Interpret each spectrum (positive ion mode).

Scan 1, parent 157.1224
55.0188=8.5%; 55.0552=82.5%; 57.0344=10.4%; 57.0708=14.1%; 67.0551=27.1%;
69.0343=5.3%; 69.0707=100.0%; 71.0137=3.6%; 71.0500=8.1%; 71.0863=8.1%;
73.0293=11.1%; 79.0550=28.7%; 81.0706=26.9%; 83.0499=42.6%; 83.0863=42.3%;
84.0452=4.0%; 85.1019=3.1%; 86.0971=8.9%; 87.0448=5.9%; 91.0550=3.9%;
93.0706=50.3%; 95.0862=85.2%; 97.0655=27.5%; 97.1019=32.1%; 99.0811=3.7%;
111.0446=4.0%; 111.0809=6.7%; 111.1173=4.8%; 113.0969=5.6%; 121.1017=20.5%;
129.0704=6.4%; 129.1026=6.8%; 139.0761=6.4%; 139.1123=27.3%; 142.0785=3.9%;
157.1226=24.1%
Ion C9H17O2+, likely [M+H]+ of C9H16O2; structure open. Likely class: Lactones. RT = 2 s.
Peak formulas, by exact mass: 55.0188 C3H3O+ (loss of C6H14O); 55.0552 C4H7+ (loss of C5H10O2); 57.0344 C3H5O+ (loss of C6H12O); 57.0708 C4H9+ (loss of C5H8O2); 67.0551 C5H7+ (loss of C4H10O2); 69.0343 C4H5O+ (loss of C5H12O); 69.0707 C5H9+ (loss of C4H8O2); 71.0500 C4H7O+ (loss of C5H10O); 71.0863 C5H11+ (loss of C4H6O2); 73.0293 C3H5O2+ (loss of C6H12); 79.0550 C6H7+ (loss of C3H10O2); 81.0706 C6H9+ (loss of C3H8O2); 83.0499 C5H7O+ (loss of C4H10O); 83.0863 C6H11+ (loss of C3H6O2); 87.0448 C4H7O2+ (loss of C5H10); 93.0706 C7H9+ (loss of C2H8O2); 95.0862 C7H11+ (loss of C2H6O2); 97.0655 C6H9O+ (loss of C3H8O); 97.1019 C7H13+ (loss of C2H4O2); 111.0809 C7H11O+ (loss of C2H6O); 111.1173 C8H15+ (loss of CH2O2); 113.0969 C7H13O+ (loss of C2H4O); 121.1017 C9H13+ (loss of 2 H2O); 139.1123 C9H15O+ (loss of H2O); 157.1226 C9H17O2+ (precursor)
Possible structures for C9H16O2 [M+H]+ (probability): Hept-trans-2-en-1-yl acetate, CCCCC=CCOC(C)=O: 7%; hex-2-en-1-yl propanoate, CCCC=CCOC(=O)CC: 6%; Delta-nonalactone, CCCCC1CCCC(=O)O1: 4%; Allyl hexanoate, C=CCOC(=O)CCCCC: 3%; something else: 80%

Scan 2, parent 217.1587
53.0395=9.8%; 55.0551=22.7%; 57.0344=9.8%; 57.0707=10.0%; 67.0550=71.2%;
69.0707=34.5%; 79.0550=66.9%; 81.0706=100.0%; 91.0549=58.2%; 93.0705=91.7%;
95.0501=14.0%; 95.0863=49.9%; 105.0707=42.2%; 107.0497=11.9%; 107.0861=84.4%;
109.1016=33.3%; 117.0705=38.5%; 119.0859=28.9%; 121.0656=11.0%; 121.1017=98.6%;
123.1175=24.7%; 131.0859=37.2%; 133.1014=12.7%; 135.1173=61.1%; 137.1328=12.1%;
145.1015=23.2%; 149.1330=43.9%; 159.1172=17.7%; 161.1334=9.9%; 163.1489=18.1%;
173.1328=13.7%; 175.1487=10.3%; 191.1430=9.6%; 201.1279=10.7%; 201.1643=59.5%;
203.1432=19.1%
Ion formula C15H21O+; adduct and structure open. RT = 7 s.
Peak formulas, by exact mass: 53.0395 C4H5+ (loss of C11H16O); 55.0551 C4H7+ (loss of C11H14O); 57.0344 C3H5O+ (loss of C12H16); 57.0707 C4H9+ (loss of C11H12O); 67.0550 C5H7+ (loss of C10H14O); 69.0707 C5H9+ (loss of C10H12O); 79.0550 C6H7+ (loss of C9H14O); 81.0706 C6H9+ (loss of C9H12O); 91.0549 C7H7+ (loss of C8H14O); 93.0705 C7H9+ (loss of C8H12O); 95.0501 C6H7O+ (loss of C9H14); 95.0863 C7H11+ (loss of C8H10O); 105.0707 C8H9+ (loss of C7H12O); 107.0497 C7H7O+ (loss of C8H14); 107.0861 C8H11+ (loss of C7H10O); 109.1016 C8H13+ (loss of C7H8O); 117.0705 C9H9+ (loss of C6H12O); 119.0859 C9H11+ (loss of C6H10O); 121.0656 C8H9O+ (loss of C7H12); 121.1017 C9H13+ (loss of C6H8O); 123.1175 C9H15+ (loss of C6H6O); 131.0859 C10H11+ (loss of C5H10O); 133.1014 C10H13+ (loss of C5H8O); 135.1173 C10H15+ (loss of C5H6O); 137.1328 C10H17+ (loss of C5H4O); 145.1015 C11H13+ (loss of C4H8O); 149.1330 C11H17+ (loss of C4H4O); 159.1172 C12H15+ (loss of C3H6O); 161.1334 C12H17+ (loss of C3H4O); 163.1489 C12H19+ (loss of C3H2O); 173.1328 C13H17+ (loss of C2H4O); 175.1487 C13H19+ (loss of C2H2O); 201.1279 C14H17O+ (loss of CH4); 203.1432 C14H19O+ (loss of CH2)

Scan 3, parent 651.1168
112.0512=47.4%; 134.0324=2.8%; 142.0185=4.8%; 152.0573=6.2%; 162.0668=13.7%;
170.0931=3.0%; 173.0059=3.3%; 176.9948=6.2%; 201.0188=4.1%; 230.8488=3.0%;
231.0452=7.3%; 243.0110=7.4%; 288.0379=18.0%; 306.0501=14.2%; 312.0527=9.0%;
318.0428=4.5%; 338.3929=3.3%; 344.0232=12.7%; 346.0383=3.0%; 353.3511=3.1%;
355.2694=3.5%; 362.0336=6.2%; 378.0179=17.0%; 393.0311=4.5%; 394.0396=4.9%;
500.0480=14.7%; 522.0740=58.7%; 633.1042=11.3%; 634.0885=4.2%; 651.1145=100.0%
Level 4: C26H16F2N10O9 | [M+H]+. RT = 26 s.
Peak formulas, by exact mass: 112.0512 C4H6N3O+; 152.0573 C5H6N5O+; 162.0668 C8H8N3O+; 176.9948 C4H2FN2O5+; 633.1042 C26H15F2N10O8+ (loss of H2O); 634.0885 C26H14F2N9O9+ (loss of NH3); 651.1145 C26H17F2N10O9+ (precursor)

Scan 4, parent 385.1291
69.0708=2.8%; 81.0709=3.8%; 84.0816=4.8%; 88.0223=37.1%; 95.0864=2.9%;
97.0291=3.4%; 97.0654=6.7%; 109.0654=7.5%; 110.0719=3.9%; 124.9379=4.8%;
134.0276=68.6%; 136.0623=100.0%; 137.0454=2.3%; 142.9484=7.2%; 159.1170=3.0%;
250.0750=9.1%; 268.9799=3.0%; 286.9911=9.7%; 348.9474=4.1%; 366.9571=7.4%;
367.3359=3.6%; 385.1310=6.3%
Tentative: S-adenosylhomocysteine (C14H20N6O5S, [M+H]+), Nc1ncnc2c1ncn2C1OC(CSCCC(N)C(=O)O)C(O)C1O, or a close isomer. Compound class: Nucleosides, nucleotides, and analogues > 5-deoxyribonucleosides. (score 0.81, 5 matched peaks). RT = 26 s.
Peak formulas, by exact mass: 88.0223 C3H6NS+; 97.0291 C5H5O2+; 134.0276 C4H8NO2S+; 136.0623 C5H6N5+; 385.1310 C14H21N6O5S+ (precursor)

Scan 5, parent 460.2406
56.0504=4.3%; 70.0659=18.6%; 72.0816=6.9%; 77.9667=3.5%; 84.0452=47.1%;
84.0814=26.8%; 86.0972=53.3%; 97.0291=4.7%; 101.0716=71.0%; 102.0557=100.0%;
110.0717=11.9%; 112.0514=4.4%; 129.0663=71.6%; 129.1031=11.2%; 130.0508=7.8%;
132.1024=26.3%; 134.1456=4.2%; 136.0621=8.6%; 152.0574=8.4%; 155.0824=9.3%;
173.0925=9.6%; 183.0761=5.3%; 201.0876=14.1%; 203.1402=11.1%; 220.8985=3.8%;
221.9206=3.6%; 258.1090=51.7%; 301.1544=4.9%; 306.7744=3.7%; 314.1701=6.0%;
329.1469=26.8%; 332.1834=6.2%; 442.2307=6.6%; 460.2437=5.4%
Ion C19H34N5O8+, likely [M+H]+ of C19H33N5O8; structure open. Likely class: Carboxylic acids and derivatives. RT = 121 s.
Peak formulas, by exact mass: 56.0504 C3H6N+; 70.0659 C4H8N+; 72.0816 C4H10N+; 84.0452 C4H6NO+; 84.0814 C5H10N+; 86.0972 C5H12N+; 97.0291 C5H5O2+; 101.0716 C4H9N2O+; 102.0557 C4H8NO2+; 110.0717 C5H8N3+; 112.0514 C4H6N3O+; 129.0663 C5H9N2O2+; 129.1031 C6H13N2O+; 130.0508 C5H8NO3+; 132.1024 C6H14NO2+; 152.0574 C5H6N5O+; 155.0824 C7H11N2O2+; 173.0925 C7H13N2O3+; 201.0876 C8H13N2O4+; 203.1402 C9H19N2O3+; 258.1090 C10H16N3O5+; 329.1469 C13H21N4O6+ (loss of C6H13NO2); 332.1834 C14H26N3O6+ (loss of C5H8N2O2); 442.2307 C19H32N5O7+ (loss of H2O); 460.2437 C19H34N5O8+ (precursor)

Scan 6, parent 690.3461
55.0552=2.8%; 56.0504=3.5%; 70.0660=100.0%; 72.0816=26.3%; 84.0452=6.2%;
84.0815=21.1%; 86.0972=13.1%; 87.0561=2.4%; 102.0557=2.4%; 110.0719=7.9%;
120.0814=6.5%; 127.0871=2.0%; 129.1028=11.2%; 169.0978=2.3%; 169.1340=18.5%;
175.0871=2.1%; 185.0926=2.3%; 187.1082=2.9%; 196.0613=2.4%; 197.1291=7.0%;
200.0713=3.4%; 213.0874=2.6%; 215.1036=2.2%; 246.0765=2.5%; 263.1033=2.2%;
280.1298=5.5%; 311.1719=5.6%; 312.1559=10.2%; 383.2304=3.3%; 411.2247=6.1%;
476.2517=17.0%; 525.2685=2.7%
Ion C32H48N7O10+, likely [M+H]+ of C32H47N7O10; structure open. Likely class: Carboxylic acids and derivatives. RT = 140 s.
Peak formulas, by exact mass: 70.0660 C4H8N+; 72.0816 C4H10N+; 84.0452 C4H6NO+; 84.0815 C5H10N+; 86.0972 C5H12N+; 110.0719 C5H8N3+; 120.0814 C8H10N+; 129.1028 C6H13N2O+; 169.1340 C9H17N2O+; 197.1291 C10H17N2O2+
Possible structures for C32H47N7O10 [M+H]+ (probability): CC(C)C(N)C(=O)NC(CC(=O)O)C(=O)N1CCCC1C(=O)NC(C(=O)NC(CC(N)=O)C(=O)NC(Cc1ccccc1)C(=O)O)C(C)C (in silico): 15%; something else: 85%

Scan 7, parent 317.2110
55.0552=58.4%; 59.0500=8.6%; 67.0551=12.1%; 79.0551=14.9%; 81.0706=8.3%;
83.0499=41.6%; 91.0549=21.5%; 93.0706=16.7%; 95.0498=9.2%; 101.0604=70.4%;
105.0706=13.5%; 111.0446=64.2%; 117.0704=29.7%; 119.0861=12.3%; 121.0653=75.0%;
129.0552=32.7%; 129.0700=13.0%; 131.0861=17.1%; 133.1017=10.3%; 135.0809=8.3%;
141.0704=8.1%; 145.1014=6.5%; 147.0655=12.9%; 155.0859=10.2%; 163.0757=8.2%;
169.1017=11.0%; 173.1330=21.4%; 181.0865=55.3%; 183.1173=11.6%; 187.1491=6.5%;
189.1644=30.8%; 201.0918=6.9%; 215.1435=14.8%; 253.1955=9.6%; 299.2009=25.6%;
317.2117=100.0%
Ion formula C20H29O3+; adduct and structure open. RT = 151 s.
Peak formulas, by exact mass: 55.0552 C4H7+; 59.0500 C3H7O+; 67.0551 C5H7+; 79.0551 C6H7+; 81.0706 C6H9+; 83.0499 C5H7O+; 91.0549 C7H7+; 93.0706 C7H9+; 95.0498 C6H7O+; 101.0604 C5H9O2+; 105.0706 C8H9+; 111.0446 C6H7O2+; 117.0704 C9H9+; 119.0861 C9H11+ (loss of C11H18O3); 121.0653 C8H9O+ (loss of C12H20O2); 129.0552 C6H9O3+ (loss of C14H20); 129.0700 C10H9+ (loss of C10H20O3); 131.0861 C10H11+ (loss of C10H18O3); 133.1017 C10H13+ (loss of C10H16O3); 135.0809 C9H11O+ (loss of C11H18O2); 141.0704 C11H9+ (loss of C9H20O3); 145.1014 C11H13+ (loss of C9H16O3); 155.0859 C12H11+ (loss of C8H18O3); 163.0757 C10H11O2+ (loss of C10H18O); 169.1017 C13H13+ (loss of C7H16O3); 173.1330 C13H17+ (loss of C7H12O3); 181.0865 C10H13O3+ (loss of C10H16); 183.1173 C14H15+ (loss of C6H14O3); 187.1491 C14H19+ (loss of C6H10O3); 189.1644 C14H21+ (loss of C6H8O3); 201.0918 C13H13O2+ (loss of C7H16O); 215.1435 C15H19O+ (loss of C5H10O2); 253.1955 C19H25+ (loss of CH2O2 + H2O); 299.2009 C20H27O2+ (loss of H2O); 317.2117 C20H29O3+ (precursor)

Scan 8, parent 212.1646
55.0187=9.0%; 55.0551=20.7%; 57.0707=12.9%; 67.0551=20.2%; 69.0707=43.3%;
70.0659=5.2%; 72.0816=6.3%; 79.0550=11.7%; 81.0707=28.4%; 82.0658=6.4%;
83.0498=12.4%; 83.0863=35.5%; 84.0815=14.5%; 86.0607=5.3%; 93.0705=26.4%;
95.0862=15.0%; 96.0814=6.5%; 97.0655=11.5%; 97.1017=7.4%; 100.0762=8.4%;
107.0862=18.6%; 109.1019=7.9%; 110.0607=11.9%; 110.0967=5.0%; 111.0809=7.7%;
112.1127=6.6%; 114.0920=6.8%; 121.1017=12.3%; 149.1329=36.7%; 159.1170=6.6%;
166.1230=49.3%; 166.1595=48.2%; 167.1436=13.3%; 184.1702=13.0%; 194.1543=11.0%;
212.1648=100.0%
Ion formula C12H22NO2+; adduct and structure open. RT = 153 s.
Peak formulas, by exact mass: 55.0187 C3H3O+ (loss of C9H19NO); 55.0551 C4H7+ (loss of C8H15NO2); 57.0707 C4H9+ (loss of C8H13NO2); 67.0551 C5H7+ (loss of C7H15NO2); 69.0707 C5H9+ (loss of C7H13NO2); 70.0659 C4H8N+ (loss of C8H14O2); 72.0816 C4H10N+ (loss of C8H12O2); 79.0550 C6H7+ (loss of C6H15NO2); 81.0707 C6H9+ (loss of C6H13NO2); 82.0658 C5H8N+ (loss of C7H14O2); 83.0498 C5H7O+ (loss of C7H15NO); 83.0863 C6H11+ (loss of C6H11NO2); 84.0815 C5H10N+ (loss of C7H12O2); 86.0607 C4H8NO+ (loss of C8H14O); 93.0705 C7H9+ (loss of C5H13NO2); 95.0862 C7H11+ (loss of C5H11NO2); 96.0814 C6H10N+ (loss of C6H12O2); 97.0655 C6H9O+ (loss of C6H13NO); 97.1017 C7H13+ (loss of C5H9NO2); 100.0762 C5H10NO+ (loss of C7H12O); 107.0862 C8H11+ (loss of C4H11NO2); 109.1019 C8H13+ (loss of C4H9NO2); 110.0607 C6H8NO+ (loss of C6H14O); 110.0967 C7H12N+ (loss of C5H10O2); 111.0809 C7H11O+ (loss of C5H11NO); 112.1127 C7H14N+ (loss of C5H8O2); 114.0920 C6H12NO+ (loss of C6H10O); 121.1017 C9H13+ (loss of C3H9NO2); 149.1329 C11H17+ (loss of CH5NO2); 159.1170 C12H15+ (loss of 2 H2O + NH3); 166.1230 C10H16NO+ (loss of C2H6O); 166.1595 C11H20N+ (loss of CH2O2); 167.1436 C11H19O+ (loss of CH3NO); 184.1702 C11H22NO+ (loss of CO); 194.1543 C12H20NO+ (loss of H2O); 212.1648 C12H22NO2+ (precursor)

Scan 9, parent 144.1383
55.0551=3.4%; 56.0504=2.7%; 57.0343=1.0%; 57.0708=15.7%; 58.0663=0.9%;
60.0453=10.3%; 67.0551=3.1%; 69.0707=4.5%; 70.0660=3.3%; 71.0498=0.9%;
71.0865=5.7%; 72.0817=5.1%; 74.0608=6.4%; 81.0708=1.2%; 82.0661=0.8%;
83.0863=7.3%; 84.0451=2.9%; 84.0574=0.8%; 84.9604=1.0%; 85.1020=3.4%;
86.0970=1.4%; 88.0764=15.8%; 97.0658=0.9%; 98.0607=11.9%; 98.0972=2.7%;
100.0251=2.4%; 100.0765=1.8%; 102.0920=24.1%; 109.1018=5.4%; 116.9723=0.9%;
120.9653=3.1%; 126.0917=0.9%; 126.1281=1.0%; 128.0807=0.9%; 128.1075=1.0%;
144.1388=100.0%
Ion C8H18NO+, likely [M+H]+ of C8H17NO; structure open. RT = 154 s.
Peak formulas, by exact mass: 55.0551 C4H7+ (loss of C4H11NO); 56.0504 C3H6N+ (loss of C5H12O); 57.0708 C4H9+ (loss of C4H9NO); 60.0453 C2H6NO+ (loss of C6H12); 67.0551 C5H7+ (loss of C3H11NO); 69.0707 C5H9+ (loss of C3H9NO); 70.0660 C4H8N+ (loss of C4H10O); 71.0865 C5H11+ (loss of C3H7NO); 72.0817 C4H10N+ (loss of C4H8O); 74.0608 C3H8NO+ (loss of C5H10); 81.0708 C6H9+ (loss of C2H9NO); 83.0863 C6H11+ (loss of C2H7NO); 85.1020 C6H13+ (loss of C2H5NO); 86.0970 C5H12N+ (loss of C3H6O); 88.0764 C4H10NO+ (loss of C4H8); 98.0972 C6H12N+ (loss of C2H6O); 100.0765 C5H10NO+ (loss of C3H8); 102.0920 C5H12NO+ (loss of C3H6); 109.1018 C8H13+ (loss of H2O + NH3); 126.1281 C8H16N+ (loss of H2O); 128.1075 C7H14NO+ (loss of CH4); 144.1388 C8H18NO+ (precursor)
Possible structures for C8H17NO [M+H]+ (probability): Octanamide, CCCCCCCC(N)=O: 11%; something else: 89%

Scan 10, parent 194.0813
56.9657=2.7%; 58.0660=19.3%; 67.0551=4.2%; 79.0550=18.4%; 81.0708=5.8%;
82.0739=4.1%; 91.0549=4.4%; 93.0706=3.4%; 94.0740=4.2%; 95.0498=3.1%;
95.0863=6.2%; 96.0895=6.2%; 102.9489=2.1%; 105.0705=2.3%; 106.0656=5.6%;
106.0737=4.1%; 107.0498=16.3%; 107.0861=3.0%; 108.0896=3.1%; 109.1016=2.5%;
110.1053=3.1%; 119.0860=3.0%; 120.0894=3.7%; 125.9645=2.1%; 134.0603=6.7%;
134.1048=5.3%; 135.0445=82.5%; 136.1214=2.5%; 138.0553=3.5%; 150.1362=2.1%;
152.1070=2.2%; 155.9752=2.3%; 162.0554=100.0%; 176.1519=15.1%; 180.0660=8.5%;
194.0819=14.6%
Ion formula C10H12NO3+; adduct and structure open. RT = 161 s.
Peak formulas, by exact mass: 58.0660 C3H8N+ (loss of C7H4O3); 67.0551 C5H7+ (loss of C5H5NO3); 79.0550 C6H7+ (loss of C4H5NO3); 81.0708 C6H9+ (loss of C4H3NO3); 91.0549 C7H7+ (loss of C3H5NO3); 95.0863 C7H11+ (loss of C3HNO3); 106.0656 C7H8N+ (loss of C3H4O3); 107.0498 C7H7O+ (loss of C3H5NO2); 134.0603 C8H8NO+ (loss of C2H4O2); 135.0445 C8H7O2+ (loss of C2H5NO); 162.0554 C9H8NO2+ (loss of CH4O); 180.0660 C9H10NO3+ (loss of CH2); 194.0819 C10H12NO3+ (precursor)

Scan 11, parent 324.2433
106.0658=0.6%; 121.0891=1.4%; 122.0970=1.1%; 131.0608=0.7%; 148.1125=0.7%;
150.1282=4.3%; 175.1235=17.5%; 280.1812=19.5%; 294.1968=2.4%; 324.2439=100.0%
Ion formula C21H30N3+; adduct and structure open. RT = 164 s.
Peak formulas, by exact mass: 122.0970 C8H12N+; 150.1282 C10H16N+ (loss of C11H14N2); 175.1235 C11H15N2+ (loss of C10H15N); 280.1812 C18H22N3+ (loss of C3H8); 294.1968 C19H24N3+ (loss of C2H6); 324.2439 C21H30N3+ (precursor)

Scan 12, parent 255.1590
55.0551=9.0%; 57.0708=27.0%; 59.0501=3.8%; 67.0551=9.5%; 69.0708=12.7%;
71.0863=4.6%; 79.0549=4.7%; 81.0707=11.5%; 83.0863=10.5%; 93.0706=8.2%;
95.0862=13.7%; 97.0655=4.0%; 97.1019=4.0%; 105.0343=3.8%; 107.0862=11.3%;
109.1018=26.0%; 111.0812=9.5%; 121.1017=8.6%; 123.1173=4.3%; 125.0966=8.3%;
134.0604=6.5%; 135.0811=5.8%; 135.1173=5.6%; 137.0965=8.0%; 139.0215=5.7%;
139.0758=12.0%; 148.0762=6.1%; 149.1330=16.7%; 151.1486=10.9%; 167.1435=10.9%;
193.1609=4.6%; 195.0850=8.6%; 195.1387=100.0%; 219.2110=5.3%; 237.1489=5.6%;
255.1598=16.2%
Ion formula C14H23O4+; adduct and structure open. RT = 166 s.
Peak formulas, by exact mass: 55.0551 C4H7+; 57.0708 C4H9+ (loss of C10H14O4); 67.0551 C5H7+ (loss of C9H16O4); 69.0708 C5H9+ (loss of C9H14O4); 71.0863 C5H11+ (loss of C9H12O4); 79.0549 C6H7+ (loss of C8H16O4); 81.0707 C6H9+ (loss of C8H14O4); 83.0863 C6H11+ (loss of C8H12O4); 93.0706 C7H9+ (loss of C7H14O4); 95.0862 C7H11+ (loss of C7H12O4); 97.1019 C7H13+ (loss of C7H10O4); 107.0862 C8H11+ (loss of C6H12O4); 109.1018 C8H13+ (loss of C6H10O4); 111.0812 C7H11O+ (loss of C7H12O3); 121.1017 C9H13+ (loss of C5H10O4); 123.1173 C9H15+ (loss of C5H8O4); 125.0966 C8H13O+ (loss of C6H10O3); 135.0811 C9H11O+ (loss of C5H12O3); 135.1173 C10H15+ (loss of C4H8O4); 137.0965 C9H13O+ (loss of C5H10O3); 139.0758 C8H11O2+ (loss of C6H12O2); 149.1330 C11H17+ (loss of C3H6O4); 151.1486 C11H19+ (loss of C3H4O4); 167.1435 C11H19O+ (loss of C3H4O3); 195.1387 C12H19O2+ (loss of C2H4O2); 237.1489 C14H21O3+ (loss of H2O); 255.1598 C14H23O4+ (precursor)

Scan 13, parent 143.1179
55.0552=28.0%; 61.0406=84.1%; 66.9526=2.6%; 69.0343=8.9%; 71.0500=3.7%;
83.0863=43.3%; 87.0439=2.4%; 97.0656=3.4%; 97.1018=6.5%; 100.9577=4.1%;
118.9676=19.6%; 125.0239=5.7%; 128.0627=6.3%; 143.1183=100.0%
Ion formula C7H15N2O+; adduct and structure open. Possibly formed in the source. RT = 166 s.
Peak formulas, by exact mass: 55.0552 C4H7+ (loss of C3H8N2O); 69.0343 C4H5O+ (loss of C3H10N2); 71.0500 C4H7O+ (loss of C3H8N2); 83.0863 C6H11+ (loss of CH4N2O); 97.0656 C6H9O+ (loss of CH6N2); 143.1183 C7H15N2O+ (precursor)

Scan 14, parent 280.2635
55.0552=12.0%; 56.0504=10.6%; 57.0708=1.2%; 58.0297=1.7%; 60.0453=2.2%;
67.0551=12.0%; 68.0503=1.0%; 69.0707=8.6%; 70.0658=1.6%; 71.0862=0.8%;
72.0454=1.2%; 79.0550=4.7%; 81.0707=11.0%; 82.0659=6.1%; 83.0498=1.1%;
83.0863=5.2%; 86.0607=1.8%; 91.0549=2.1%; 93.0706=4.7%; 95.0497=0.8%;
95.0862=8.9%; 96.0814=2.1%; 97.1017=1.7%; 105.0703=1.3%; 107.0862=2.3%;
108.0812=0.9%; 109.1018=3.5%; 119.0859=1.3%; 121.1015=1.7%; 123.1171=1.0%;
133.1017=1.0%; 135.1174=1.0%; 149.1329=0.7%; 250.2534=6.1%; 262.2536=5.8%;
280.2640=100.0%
Ion formula C18H34NO+; adduct and structure open. RT = 167 s.
Peak formulas, by exact mass: 55.0552 C4H7+; 56.0504 C3H6N+; 57.0708 C4H9+; 58.0297 C2H4NO+; 60.0453 C2H6NO+; 67.0551 C5H7+; 68.0503 C4H6N+; 69.0707 C5H9+; 70.0658 C4H8N+; 71.0862 C5H11+; 72.0454 C3H6NO+; 79.0550 C6H7+; 81.0707 C6H9+ (loss of C12H25NO); 82.0659 C5H8N+ (loss of C13H26O); 83.0498 C5H7O+ (loss of C13H27N); 83.0863 C6H11+ (loss of C12H23NO); 86.0607 C4H8NO+ (loss of C14H26); 91.0549 C7H7+ (loss of C11H27NO); 93.0706 C7H9+ (loss of C11H25NO); 95.0497 C6H7O+ (loss of C12H27N); 95.0862 C7H11+ (loss of C11H23NO); 96.0814 C6H10N+ (loss of C12H24O); 97.1017 C7H13+ (loss of C11H21NO); 105.0703 C8H9+ (loss of C10H25NO); 107.0862 C8H11+ (loss of C10H23NO); 108.0812 C7H10N+ (loss of C11H24O); 109.1018 C8H13+ (loss of C10H21NO); 119.0859 C9H11+ (loss of C9H23NO); 121.1015 C9H13+ (loss of C9H21NO); 123.1171 C9H15+ (loss of C9H19NO); 133.1017 C10H13+ (loss of C8H21NO); 135.1174 C10H15+ (loss of C8H19NO); 149.1329 C11H17+ (loss of C7H17NO); 250.2534 C17H32N+ (loss of CH2O); 262.2536 C18H32N+ (loss of H2O); 280.2640 C18H34NO+ (precursor)

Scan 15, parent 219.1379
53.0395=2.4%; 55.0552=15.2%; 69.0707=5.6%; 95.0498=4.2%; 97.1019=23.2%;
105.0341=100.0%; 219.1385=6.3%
Ion formula C14H19O2+; adduct and structure open. Likely class: Benzene and substituted derivatives. RT = 171 s.
Peak formulas, by exact mass: 55.0552 C4H7+ (loss of C10H12O2); 69.0707 C5H9+ (loss of C9H10O2); 95.0498 C6H7O+ (loss of C8H12O); 97.1019 C7H13+ (loss of C7H6O2); 105.0341 C7H5O+ (loss of C7H14O); 219.1385 C14H19O2+ (precursor)

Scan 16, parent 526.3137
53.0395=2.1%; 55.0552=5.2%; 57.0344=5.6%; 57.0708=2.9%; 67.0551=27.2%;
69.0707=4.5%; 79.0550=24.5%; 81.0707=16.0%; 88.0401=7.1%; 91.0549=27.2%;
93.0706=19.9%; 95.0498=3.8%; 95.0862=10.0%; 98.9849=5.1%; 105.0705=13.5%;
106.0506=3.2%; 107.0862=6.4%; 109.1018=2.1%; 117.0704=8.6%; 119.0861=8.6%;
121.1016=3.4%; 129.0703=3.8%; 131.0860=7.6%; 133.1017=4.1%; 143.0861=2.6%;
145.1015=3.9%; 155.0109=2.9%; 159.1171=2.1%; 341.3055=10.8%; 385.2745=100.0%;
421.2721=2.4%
Ion formula C24H49NO9P+; adduct and structure open. Likely class: Glycerophospholipids. RT = 171 s.
Peak formulas, by exact mass: 55.0552 C4H7+; 57.0344 C3H5O+; 67.0551 C5H7+; 69.0707 C5H9+; 79.0550 C6H7+; 81.0707 C6H9+; 88.0401 C3H6NO2+; 91.0549 C7H7+; 93.0706 C7H9+; 95.0862 C7H11+; 98.9849 H4O4P+; 105.0705 C8H9+; 107.0862 C8H11+; 117.0704 C9H9+; 119.0861 C9H11+; 131.0860 C10H11+; 133.1017 C10H13+; 341.3055 C21H41O3+ (loss of C3H8NO6P); 385.2745 C18H42O6P+ (loss of C6H7NO3)

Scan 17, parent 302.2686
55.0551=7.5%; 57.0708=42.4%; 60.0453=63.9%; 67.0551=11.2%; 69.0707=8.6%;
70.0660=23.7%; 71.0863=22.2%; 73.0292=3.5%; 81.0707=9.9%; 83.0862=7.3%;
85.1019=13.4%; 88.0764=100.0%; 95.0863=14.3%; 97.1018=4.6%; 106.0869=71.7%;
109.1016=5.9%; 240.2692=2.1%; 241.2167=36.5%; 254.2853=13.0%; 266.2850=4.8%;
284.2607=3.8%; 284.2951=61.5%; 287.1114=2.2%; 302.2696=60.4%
Ion C17H36NO3+, likely [M+H]+ of C17H35NO3; structure open. Likely class: Fatty Acyls. RT = 174 s.
Peak formulas, by exact mass: 55.0551 C4H7+; 57.0708 C4H9+; 60.0453 C2H6NO+; 67.0551 C5H7+; 69.0707 C5H9+; 70.0660 C4H8N+; 71.0863 C5H11+; 81.0707 C6H9+; 83.0862 C6H11+; 85.1019 C6H13+; 88.0764 C4H10NO+; 95.0863 C7H11+; 97.1018 C7H13+; 106.0869 C4H12NO2+ (loss of C13H24O); 109.1016 C8H13+ (loss of C9H23NO3); 241.2167 C15H29O2+ (loss of C2H7NO); 302.2696 C17H36NO3+ (precursor)
Possible structures for C17H35NO3 [M+H]+ (probability): N,N-bis(2-hydroxyethyl)tridecanamide, CCCCCCCCCCCCC(=O)N(CCO)CCO: 33%; something else: 67%

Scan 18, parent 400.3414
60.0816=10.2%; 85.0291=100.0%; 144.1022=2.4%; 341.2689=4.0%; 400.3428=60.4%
Ion formula C23H46NO4+; adduct and structure open. Likely class: Fatty Acyls. RT = 176 s.
Peak formulas, by exact mass: 60.0816 C3H10N+; 85.0291 C4H5O2+; 341.2689 C20H37O4+ (loss of C3H9N); 400.3428 C23H46NO4+ (precursor)

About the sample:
Sample origin: Mus musculus
Acquired on: Q Exactive Plus
Material: lung tissue
Method: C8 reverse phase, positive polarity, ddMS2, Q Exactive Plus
Treatment: uninfected control
Extract: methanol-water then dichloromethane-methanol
Health: healthy
Project: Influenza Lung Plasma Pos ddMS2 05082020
